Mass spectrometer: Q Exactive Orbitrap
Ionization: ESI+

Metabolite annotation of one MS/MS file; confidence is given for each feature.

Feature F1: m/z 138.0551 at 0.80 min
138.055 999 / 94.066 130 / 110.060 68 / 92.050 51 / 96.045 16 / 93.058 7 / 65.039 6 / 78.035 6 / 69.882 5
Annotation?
The ion is C7H8NO2+. Likely class: Pyridines and derivatives. (p = 1.00).
Peak formulas, by exact mass: m/z 65.039 C5H5+ (C2H3NO2 lost); m/z 78.035 C5H4N+ (C2H4O2 lost); m/z 92.050 C6H6N+ (CH2O2 lost); m/z 94.066 C6H8N+ (CO2 lost); m/z 96.045 C5H6NO+ (C2H2O lost); m/z 110.060 C6H8NO+ (CO lost); m/z 138.055 C7H8NO2+ precursor

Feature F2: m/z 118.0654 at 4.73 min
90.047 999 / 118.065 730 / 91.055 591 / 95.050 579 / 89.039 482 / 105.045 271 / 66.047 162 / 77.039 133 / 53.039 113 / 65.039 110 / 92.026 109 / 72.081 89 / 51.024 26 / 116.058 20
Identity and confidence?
The ion is C8H8N+. (p = 0.99).
Peak formulas, by exact mass: m/z 53.039 C4H5+ (C4H3N lost); m/z 65.039 C5H5+ (C3H3N lost); m/z 77.039 C6H5+ (C2H3N lost); m/z 89.039 C7H5+ (CH3N lost); m/z 90.047 C7H6+•; m/z 91.055 C7H7+ (HCN lost); m/z 118.065 C8H8N+ precursor
